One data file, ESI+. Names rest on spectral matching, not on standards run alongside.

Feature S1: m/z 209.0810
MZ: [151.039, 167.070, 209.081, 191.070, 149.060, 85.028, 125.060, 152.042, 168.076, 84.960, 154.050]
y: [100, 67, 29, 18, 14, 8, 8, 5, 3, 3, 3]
ion: ["C8H7O3+ (loss of C3H6O)", "C9H11O3+ (loss of C2H2O)", "C11H13O4+ precursor", "C11H11O3+ (loss of H2O)", "C9H9O2+ (loss of C2H4O2)", "C4H5O2+ (loss of C7H8O2)", "C7H9O2+ (loss of C4H4O2)", null, null, null, null]
Annotation: Ion formula C11H13O4+; adduct and structure open. Confidence 1.00. Retention 5.6 min.

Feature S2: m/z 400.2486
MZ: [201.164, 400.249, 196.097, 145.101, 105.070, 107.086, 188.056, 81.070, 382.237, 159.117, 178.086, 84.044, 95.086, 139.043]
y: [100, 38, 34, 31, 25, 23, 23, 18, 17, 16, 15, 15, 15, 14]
ion: ["C15H21+ (loss of C9H13NO4)", "C24H34NO4+ precursor", "C10H14NO3+", "C11H13+", "C8H9+", "C8H11+", null, "C6H9+", "C24H32NO3+ (loss of H2O)", "C12H15+", "C10H12NO2+", "C4H6NO+", "C7H11+", null]
Annotation: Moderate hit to Altersetin, OC(C)C1N=C(O)C(=C(O)C2(C)C(C=CC=CC)C=CC3CC(C)CCC32)C1=O; C24H33NO4 as [M+H]+. The formula is firmer than the structure. The isomer CC=CC=CC1C=CC2CC(C)CCC2C1(C)C(=O)c1c(O)[nH]c(C(C)O)c1O fits about as well. Retention 5.5 min.

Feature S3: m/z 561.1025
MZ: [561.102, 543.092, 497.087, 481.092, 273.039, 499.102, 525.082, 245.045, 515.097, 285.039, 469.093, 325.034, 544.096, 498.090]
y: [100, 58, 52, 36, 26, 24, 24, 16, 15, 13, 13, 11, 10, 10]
ion: ["C29H21O12+ precursor", "C29H19O11+ (loss of H2O)", "C28H17O9+ (loss of CH2O2 + H2O)", "C28H17O8+ (loss of CH4O4)", "C14H9O6+", "C28H19O9+ (loss of CH2O3)", "C29H17O10+ (loss of 2 H2O)", "C13H9O5+", "C28H19O10+ (loss of CH2O2)", "C15H9O6+", "C27H17O8+ (loss of C2H4O4)", "C17H9O7+", null, null]
Annotation: Ion formula C29H21O12+; adduct and structure open. Confidence 0.99. Retention 5.7 min.

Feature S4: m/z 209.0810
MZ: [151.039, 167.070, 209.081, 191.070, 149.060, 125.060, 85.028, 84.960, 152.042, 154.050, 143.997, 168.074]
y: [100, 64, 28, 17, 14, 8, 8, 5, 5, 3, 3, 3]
ion: ["C8H7O3+ (loss of C3H6O)", "C9H11O3+ (loss of C2H2O)", "C11H13O4+ precursor", "C11H11O3+ (loss of H2O)", "C9H9O2+ (loss of C2H4O2)", "C7H9O2+ (loss of C4H4O2)", "C4H5O2+ (loss of C7H8O2)", null, null, null, null, null]
Annotation: Ion formula C11H13O4+; adduct and structure open. Confidence 1.00. Retention 5.8 min.

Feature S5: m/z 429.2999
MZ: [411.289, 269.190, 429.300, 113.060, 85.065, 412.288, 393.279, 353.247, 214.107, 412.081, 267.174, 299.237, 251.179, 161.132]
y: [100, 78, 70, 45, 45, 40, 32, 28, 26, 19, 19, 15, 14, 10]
ion: ["C27H39O3+ (loss of H2O)", "C19H25O+ (loss of C8H16O3)", "C27H41O4+ precursor", "C6H9O2+", "C5H9O+", null, "C27H37O2+ (loss of 2 H2O)", "C24H33O2+ (loss of C3H8O2)", null, null, "C19H23O+ (loss of C8H18O3)", "C21H31O+ (loss of C6H10O3)", "C19H23+ (loss of C8H18O4)", "C12H17+"]
Annotation: Ion formula C27H41O4+; adduct and structure open. Class: Steroids and steroid derivatives. Confidence 1.00. Retention 5.7 min.

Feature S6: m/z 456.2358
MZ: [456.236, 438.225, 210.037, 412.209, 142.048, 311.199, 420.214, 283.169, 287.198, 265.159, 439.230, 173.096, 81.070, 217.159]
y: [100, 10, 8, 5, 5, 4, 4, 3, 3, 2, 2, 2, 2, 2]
ion: ["C24H35NNaO6+ precursor", "C24H33NNaO5+ (loss of H2O)", "C7H9NNaO5+", "C22H31NNaO5+ (loss of C2H4O)", "C4H9NNaO3+", "C19H28NaO2+ (loss of C5H7NO4)", null, "C19H23O2+ (loss of C5H12NNaO4)", "C17H28NaO2+ (loss of C7H7NO4)", "C19H21O+ (loss of C5H14NNaO5)", null, "C12H13O+", "C6H9+", "C15H21O+"]
Annotation: C24H35NNaO6+; most likely C24H35NO6 as [M+Na]+. No structure assigned. Confidence 0.94. Retention 5.5 min.

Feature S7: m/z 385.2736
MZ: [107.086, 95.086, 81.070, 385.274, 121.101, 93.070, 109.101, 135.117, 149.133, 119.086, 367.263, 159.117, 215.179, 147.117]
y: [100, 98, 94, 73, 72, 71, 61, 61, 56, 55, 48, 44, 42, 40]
ion: ["C8H11+", "C7H11+", "C6H9+", "C25H37O3+ precursor", "C9H13+", "C7H9+", "C8H13+", "C10H15+", "C11H17+", "C9H11+", "C25H35O2+ (loss of H2O)", "C12H15+", "C16H23+ (loss of C9H14O3)", "C11H15+"]
Annotation: Ion formula C25H37O3+; adduct and structure open. Class: Prenol lipids. Confidence 1.00. Retention 5.5 min.

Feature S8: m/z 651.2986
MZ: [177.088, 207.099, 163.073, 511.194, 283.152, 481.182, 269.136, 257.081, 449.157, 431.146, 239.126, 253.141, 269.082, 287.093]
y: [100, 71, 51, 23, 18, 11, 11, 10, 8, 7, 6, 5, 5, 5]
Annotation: Not annotated. Retention 5.7 min.

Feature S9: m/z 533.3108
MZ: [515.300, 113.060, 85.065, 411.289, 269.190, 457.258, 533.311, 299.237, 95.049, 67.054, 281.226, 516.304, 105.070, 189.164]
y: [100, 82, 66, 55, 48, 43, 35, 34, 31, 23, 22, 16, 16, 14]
ion: ["C30H43O7+ (loss of H2O)", "C6H9O2+", "C5H9O+", "C27H39O3+ (loss of C3H6O5)", "C19H25O+", "C27H37O6+ (loss of C3H8O2)", "C30H45O8+ precursor", "C21H31O+", "C6H7O+", "C5H7+", "C21H29+", null, "C8H9+", "C14H21+"]
Annotation: Ion formula C30H45O8+; adduct and structure open. Confidence 0.99. Retention 5.4 min.

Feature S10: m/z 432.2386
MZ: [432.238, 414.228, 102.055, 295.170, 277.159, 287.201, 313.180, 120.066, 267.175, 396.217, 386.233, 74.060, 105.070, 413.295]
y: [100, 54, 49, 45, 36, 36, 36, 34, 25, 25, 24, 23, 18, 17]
ion: ["C24H34NO6+ precursor", "C24H32NO5+ (loss of H2O)", "C4H8NO2+", "C20H23O2+ (loss of C4H11NO4)", null, "C19H27O2+ (loss of C5H7NO4)", "C20H25O3+ (loss of C4H9NO3)", "C4H10NO3+", "C19H23O+ (loss of C5H11NO5)", "C24H30NO4+ (loss of 2 H2O)", "C23H32NO4+ (loss of CH2O2)", "C3H8NO+", "C8H9+", null]
Annotation: Ion formula C24H34NO6+; adduct and structure open. Confidence 0.98. Retention 5.4 min.

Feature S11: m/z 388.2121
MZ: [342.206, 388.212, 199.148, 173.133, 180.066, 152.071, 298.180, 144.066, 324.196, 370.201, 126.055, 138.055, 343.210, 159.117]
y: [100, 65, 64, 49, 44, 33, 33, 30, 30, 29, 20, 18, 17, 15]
ion: ["C21H28NO3+ (loss of CH2O2)", "C22H30NO5+ precursor", "C15H19+ (loss of C7H11NO5)", "C13H17+", "C9H10NO3+", "C8H10NO2+", "C19H24NO2+ (loss of C3H6O3)", "C6H10NO3+", "C21H26NO2+ (loss of CH2O2 + H2O)", "C22H28NO4+ (loss of H2O)", "C6H8NO2+", "C7H8NO2+", null, "C12H15+"]
Annotation: Ion formula C22H30NO5+; adduct and structure open. Confidence 1.00. Retention 5.5 min.

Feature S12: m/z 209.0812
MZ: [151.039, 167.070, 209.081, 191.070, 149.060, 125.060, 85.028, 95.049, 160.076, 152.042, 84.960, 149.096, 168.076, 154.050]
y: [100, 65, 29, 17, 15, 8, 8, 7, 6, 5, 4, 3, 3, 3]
ion: ["C8H7O3+ (loss of C3H6O)", "C9H11O3+ (loss of C2H2O)", "C11H13O4+ precursor", "C11H11O3+ (loss of H2O)", "C9H9O2+ (loss of C2H4O2)", "C7H9O2+ (loss of C4H4O2)", "C4H5O2+ (loss of C7H8O2)", "C6H7O+ (loss of C5H6O3)", null, null, null, null, null, null]
Annotation: Ion formula C11H13O4+; adduct and structure open. Confidence 1.00. Retention 5.4 min.

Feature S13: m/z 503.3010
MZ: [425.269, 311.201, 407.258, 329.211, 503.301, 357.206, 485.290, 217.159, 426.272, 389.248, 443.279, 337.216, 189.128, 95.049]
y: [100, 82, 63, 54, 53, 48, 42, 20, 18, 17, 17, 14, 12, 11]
ion: ["C27H37O4+ (loss of C2H6O3)", "C21H27O2+ (loss of C8H16O5)", "C27H35O3+ (loss of C2H8O4)", "C21H29O3+ (loss of C8H14O4)", "C29H43O7+ precursor", "C22H29O4+ (loss of C7H14O3)", "C29H41O6+ (loss of H2O)", "C15H21O+", null, "C27H33O2+ (loss of C2H10O5)", "C27H39O5+ (loss of C2H4O2)", "C23H29O2+ (loss of C6H14O5)", "C13H17O+", "C6H7O+"]
Annotation: Ion formula C29H43O7+; adduct and structure open. Confidence 0.99. Retention 5.5 min.

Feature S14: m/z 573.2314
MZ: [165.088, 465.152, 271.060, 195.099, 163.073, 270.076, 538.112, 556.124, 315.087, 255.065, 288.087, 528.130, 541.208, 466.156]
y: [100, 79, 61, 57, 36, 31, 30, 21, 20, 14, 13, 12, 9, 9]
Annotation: Unassigned. Retention 5.4 min.

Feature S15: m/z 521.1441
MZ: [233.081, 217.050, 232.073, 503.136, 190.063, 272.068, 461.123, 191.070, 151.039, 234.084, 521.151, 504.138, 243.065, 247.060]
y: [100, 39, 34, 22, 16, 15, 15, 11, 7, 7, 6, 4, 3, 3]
ion: ["C13H13O4+", "C12H9O4+", "C13H12O4+•", "C28H23O9+ (loss of H2O)", "C11H10O3+•", "C15H12O5+•", "C26H21O8+ (loss of C2H4O2)", "C11H11O3+", "C8H7O3+", null, "C28H25O10+ precursor", null, null, null]
Annotation: Ion formula C28H25O10+; adduct and structure open. Confidence 0.94. Retention 5.4 min.

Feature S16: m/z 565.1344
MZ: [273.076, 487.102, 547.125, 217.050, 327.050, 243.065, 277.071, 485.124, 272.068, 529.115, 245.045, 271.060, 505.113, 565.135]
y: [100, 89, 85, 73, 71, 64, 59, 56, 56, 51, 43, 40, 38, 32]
ion: ["C15H13O5+", "C27H19O9+ (loss of C2H6O3)", "C29H23O11+ (loss of H2O)", "C12H9O4+", "C17H11O7+", "C14H11O4+", "C14H13O6+", "C28H21O8+ (loss of CH4O4)", "C15H12O5+•", null, "C13H9O5+", "C15H11O5+", "C27H21O10+ (loss of C2H4O2)", "C29H25O12+ precursor"]
Annotation: C29H25O12+; most likely C29H24O12 as [M+H]+. No structure assigned. Confidence 0.98. Retention 5.5 min.

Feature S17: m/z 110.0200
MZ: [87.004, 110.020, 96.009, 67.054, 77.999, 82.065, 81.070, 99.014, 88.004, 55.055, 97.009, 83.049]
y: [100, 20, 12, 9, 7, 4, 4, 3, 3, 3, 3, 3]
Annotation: No confident match or formula. Retention 5.6 min.

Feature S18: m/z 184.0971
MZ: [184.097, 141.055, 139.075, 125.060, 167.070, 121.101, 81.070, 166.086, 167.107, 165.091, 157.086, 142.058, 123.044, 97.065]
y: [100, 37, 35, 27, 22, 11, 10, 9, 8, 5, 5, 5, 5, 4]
ion: ["C9H14NO3+ precursor", "C7H9O3+ (loss of C2H5N)", "C8H11O2+ (loss of CH3NO)", "C7H9O2+ (loss of C2H5NO)", "C9H11O3+ (loss of NH3)", null, "C6H9+ (loss of C3H5NO3)", "C9H12NO2+ (loss of H2O)", null, null, "C8H13O3+ (loss of HCN)", null, "C7H7O2+ (loss of C2H7NO)", "C6H9O+ (loss of C3H5NO2)"]
Annotation: Ion formula C9H14NO3+; adduct and structure open. Confidence 1.00. Retention 5.5 min.

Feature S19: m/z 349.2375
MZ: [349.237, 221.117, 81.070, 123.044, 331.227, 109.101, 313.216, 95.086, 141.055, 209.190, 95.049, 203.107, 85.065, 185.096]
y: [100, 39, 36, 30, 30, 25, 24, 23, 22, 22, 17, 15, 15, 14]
ion: ["C21H33O4+ precursor", "C13H17O3+ (loss of C8H16O)", "C6H9+", "C7H7O2+", "C21H31O3+ (loss of H2O)", "C8H13+", "C21H29O2+ (loss of 2 H2O)", "C7H11+", "C7H9O3+", "C14H25O+ (loss of C7H8O3)", "C6H7O+", "C13H15O2+ (loss of C8H18O2)", "C5H9O+", "C13H13O+ (loss of C8H20O3)"]
Annotation: Ion formula C21H33O4+; adduct and structure open. Class: Prenol lipids. Confidence 1.00. Retention 5.5 min.

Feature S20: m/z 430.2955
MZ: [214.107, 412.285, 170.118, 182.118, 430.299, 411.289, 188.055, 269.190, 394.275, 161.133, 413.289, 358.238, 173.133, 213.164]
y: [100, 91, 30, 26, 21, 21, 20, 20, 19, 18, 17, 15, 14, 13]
ion: ["C10H16NO4+", "C26H38NO3+ (loss of H2O)", "C9H16NO2+", "C10H16NO2+", "C26H40NO4+ precursor", null, null, null, "C26H36NO2+ (loss of 2 H2O)", "C12H17+", null, "C22H32NO3+ (loss of C4H8O)", null, "C16H21+"]
Annotation: Level 3: C26H39NO4 | [M+H]+ | CCC(C)c1c(O)c(C(=O)C2C3C(C)CC(C)CC3C=CC2C2(C)OC2C)c(O)n1C or isomer. Retention 5.6 min.

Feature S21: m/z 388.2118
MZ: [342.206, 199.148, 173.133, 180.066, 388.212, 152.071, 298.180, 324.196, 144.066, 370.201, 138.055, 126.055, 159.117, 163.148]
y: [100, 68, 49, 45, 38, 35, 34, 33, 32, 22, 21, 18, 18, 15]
ion: ["C21H28NO3+ (loss of CH2O2)", "C15H19+ (loss of C7H11NO5)", "C13H17+", "C9H10NO3+", "C22H30NO5+ precursor", "C8H10NO2+", "C19H24NO2+ (loss of C3H6O3)", "C21H26NO2+ (loss of CH2O2 + H2O)", "C6H10NO3+", "C22H28NO4+ (loss of H2O)", "C7H8NO2+", "C6H8NO2+", "C12H15+", "C12H19+"]
Annotation: Ion formula C22H30NO5+; adduct and structure open. Confidence 1.00. Retention 5.7 min.

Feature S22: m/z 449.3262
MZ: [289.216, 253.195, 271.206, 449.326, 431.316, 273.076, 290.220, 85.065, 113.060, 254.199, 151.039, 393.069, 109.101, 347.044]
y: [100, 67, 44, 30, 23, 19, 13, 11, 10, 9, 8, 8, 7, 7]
ion: ["C19H29O2+ (loss of C8H16O3)", null, "C19H27O+ (loss of C8H18O4)", "C27H45O5+ precursor", "C27H43O4+ (loss of H2O)", null, null, "C5H9O+", "C6H9O2+", null, "C8H7O3+", null, "C8H13+", null]
Annotation: C27H45O5+; most likely C27H44O5 as [M+H]+. No structure assigned. Class: Steroids and steroid derivatives. Confidence 0.98. Retention 5.4 min.

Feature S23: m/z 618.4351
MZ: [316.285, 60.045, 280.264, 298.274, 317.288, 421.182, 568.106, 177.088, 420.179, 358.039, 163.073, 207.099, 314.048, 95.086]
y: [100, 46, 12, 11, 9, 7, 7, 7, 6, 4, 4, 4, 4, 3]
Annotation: Unassigned. Retention 5.6 min.

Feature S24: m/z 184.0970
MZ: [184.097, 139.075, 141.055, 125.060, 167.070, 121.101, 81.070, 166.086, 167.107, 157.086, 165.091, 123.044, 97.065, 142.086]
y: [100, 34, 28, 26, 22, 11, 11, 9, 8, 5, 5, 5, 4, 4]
ion: ["C9H14NO3+ precursor", "C8H11O2+ (loss of CH3NO)", "C7H9O3+ (loss of C2H5N)", "C7H9O2+ (loss of C2H5NO)", "C9H11O3+ (loss of NH3)", null, "C6H9+ (loss of C3H5NO3)", "C9H12NO2+ (loss of H2O)", null, "C8H13O3+ (loss of HCN)", null, "C7H7O2+ (loss of C2H7NO)", "C6H9O+ (loss of C3H5NO2)", "C7H12NO2+ (loss of C2H2O)"]
Annotation: C9H14NO3+; most likely C9H13NO3 as [M+H]+. No structure assigned. Confidence 0.92. Retention 5.7 min.
Structure candidates for C9H13NO3 [M+H]+, most likely first: 3-Aipta, CC(=O)C1=C(O)C(C(C)C)NC1=O: 0.20; other: 0.80

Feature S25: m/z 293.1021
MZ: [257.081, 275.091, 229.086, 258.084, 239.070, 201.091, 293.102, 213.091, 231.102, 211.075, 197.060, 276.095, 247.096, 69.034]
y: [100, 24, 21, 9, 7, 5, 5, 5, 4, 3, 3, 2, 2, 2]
ion: ["C15H13O4+ (loss of 2 H2O)", "C15H15O5+ (loss of H2O)", "C14H13O3+ (loss of CH2O2 + H2O)", null, "C15H11O3+ (loss of 3 H2O)", "C13H13O2+ (loss of C2H4O4)", "C15H17O6+ precursor", "C14H13O2+ (loss of CH4O4)", "C14H15O3+ (loss of CH2O3)", "C14H11O2+ (loss of CH6O4)", "C13H9O2+ (loss of C2H8O4)", null, "C14H15O4+ (loss of CH2O2)", null]
Annotation: [M+H]+ of Altenuene (C15H16O6); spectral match. COc1cc(O)c2c(c1)C1=CC(O)C(O)CC1(C)OC2=O. Retention 5.7 min.

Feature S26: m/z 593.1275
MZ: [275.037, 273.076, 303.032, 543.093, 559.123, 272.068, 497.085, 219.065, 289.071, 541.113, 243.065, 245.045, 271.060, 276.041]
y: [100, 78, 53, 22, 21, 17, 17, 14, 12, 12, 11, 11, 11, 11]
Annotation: Not annotated. Retention 5.5 min.

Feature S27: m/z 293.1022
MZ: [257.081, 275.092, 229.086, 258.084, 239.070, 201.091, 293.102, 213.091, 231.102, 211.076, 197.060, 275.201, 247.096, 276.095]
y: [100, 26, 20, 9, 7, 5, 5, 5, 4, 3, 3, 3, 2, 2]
ion: ["C15H13O4+ (loss of 2 H2O)", "C15H15O5+ (loss of H2O)", "C14H13O3+ (loss of CH2O2 + H2O)", null, "C15H11O3+ (loss of 3 H2O)", "C13H13O2+ (loss of C2H4O4)", "C15H17O6+ precursor", "C14H13O2+ (loss of CH4O4)", "C14H15O3+ (loss of CH2O3)", "C14H11O2+ (loss of CH6O4)", "C13H9O2+ (loss of C2H8O4)", null, "C14H15O4+ (loss of CH2O2)", null]
Annotation: [M+H]+ of Altenuene (C15H16O6); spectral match. COc1cc(O)c2c(c1)C1=CC(O)C(O)CC1(C)OC2=O. Retention 5.5 min.

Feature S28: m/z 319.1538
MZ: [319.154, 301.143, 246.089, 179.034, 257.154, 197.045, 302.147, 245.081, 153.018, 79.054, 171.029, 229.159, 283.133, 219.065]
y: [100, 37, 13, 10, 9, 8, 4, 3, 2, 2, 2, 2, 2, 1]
ion: ["C18H23O5+ precursor", "C18H21O4+ (loss of H2O)", "C14H14O4+•", "C9H7O4+ (loss of C9H16O)", "C17H21O2+ (loss of CH2O3)", "C9H9O5+ (loss of C9H14)", null, "C14H13O4+ (loss of C4H10O)", "C7H5O4+ (loss of C11H18O)", "C6H7+", "C7H7O5+ (loss of C11H16)", "C16H21O+ (loss of C2H2O4)", "C18H19O3+ (loss of 2 H2O)", null]
Annotation: Ion formula C18H23O5+; adduct and structure open. Confidence 0.99. Retention 5.6 min.

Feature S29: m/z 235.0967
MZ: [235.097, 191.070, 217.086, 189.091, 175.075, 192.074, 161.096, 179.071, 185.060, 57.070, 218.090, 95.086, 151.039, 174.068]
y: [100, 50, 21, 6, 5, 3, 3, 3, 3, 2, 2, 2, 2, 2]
ion: ["C13H15O4+ precursor", "C11H11O3+ (loss of C2H4O)", "C13H13O3+ (loss of H2O)", "C12H13O2+ (loss of CH2O2)", "C11H11O2+ (loss of C2H4O2)", null, "C11H13O+ (loss of C2H2O3)", "C10H11O3+ (loss of C3H4O)", "C12H9O2+ (loss of CH6O2)", null, null, null, null, null]
Annotation: Ion formula C13H15O4+; adduct and structure open. Confidence 1.00. Retention 5.5 min.

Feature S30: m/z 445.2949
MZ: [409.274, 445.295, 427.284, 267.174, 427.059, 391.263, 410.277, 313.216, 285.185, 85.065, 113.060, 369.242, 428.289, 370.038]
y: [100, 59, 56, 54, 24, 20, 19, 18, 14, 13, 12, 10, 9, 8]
ion: ["C27H37O3+ (loss of 2 H2O)", "C27H41O5+ precursor", "C27H39O4+ (loss of H2O)", "C19H23O+ (loss of C8H18O4)", null, "C27H35O2+ (loss of 3 H2O)", null, "C21H29O2+ (loss of C6H12O3)", "C19H25O2+ (loss of C8H16O3)", "C5H9O+", "C6H9O2+", "C24H33O3+ (loss of C3H8O2)", null, null]
Annotation: Ion formula C27H41O5+; adduct and structure open. Confidence 1.00. Retention 5.7 min.

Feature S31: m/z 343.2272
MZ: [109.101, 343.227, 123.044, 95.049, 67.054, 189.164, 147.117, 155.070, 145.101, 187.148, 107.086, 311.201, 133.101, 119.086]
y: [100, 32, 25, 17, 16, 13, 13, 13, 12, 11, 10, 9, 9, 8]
ion: ["C8H13+", "C22H31O3+ precursor", "C7H7O2+", "C6H7O+", "C5H7+", "C14H21+ (loss of C8H10O3)", "C11H15+ (loss of C11H16O3)", "C8H11O3+ (loss of C14H20)", "C11H13+ (loss of C11H18O3)", "C14H19+ (loss of C8H12O3)", "C8H11+", "C21H27O2+ (loss of CH4O)", "C10H13+", "C9H11+"]
Annotation: Ion formula C22H31O3+; adduct and structure open. Class: Prenol lipids. Confidence 1.00. Retention 5.4 min.

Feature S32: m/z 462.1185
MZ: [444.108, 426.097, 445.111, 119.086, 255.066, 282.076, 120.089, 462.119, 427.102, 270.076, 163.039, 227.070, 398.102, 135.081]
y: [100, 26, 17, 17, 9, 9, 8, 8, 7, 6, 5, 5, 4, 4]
ion: ["C25H18NO7+ (loss of H2O)", "C25H16NO6+ (loss of 2 H2O)", null, "C9H11+", "C15H11O4+", "C16H12NO4+ (loss of C9H8O4)", null, "C25H20NO8+ precursor", null, "C15H12NO4+ (loss of C10H8O4)", "C9H7O3+", "C14H11O3+", "C24H16NO5+ (loss of CH2O2 + H2O)", "C9H11O+"]
Annotation: C25H20NO8+; most likely C25H19NO8 as [M+H]+. No structure assigned. Confidence 0.98. Retention 5.7 min.

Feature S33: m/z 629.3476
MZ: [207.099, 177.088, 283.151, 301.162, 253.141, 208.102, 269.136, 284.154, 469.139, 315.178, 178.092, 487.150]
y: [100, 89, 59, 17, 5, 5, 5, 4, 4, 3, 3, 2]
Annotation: No confident match or formula. Retention 5.5 min.

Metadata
Species: Alternaria
Mass spectrometer: Q Exactive
Sample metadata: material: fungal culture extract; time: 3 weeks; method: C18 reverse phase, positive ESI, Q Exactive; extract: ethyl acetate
Data set: Chemical and Genetic Fungal Diversity
Keywords: LCMS, ALTERNARIA
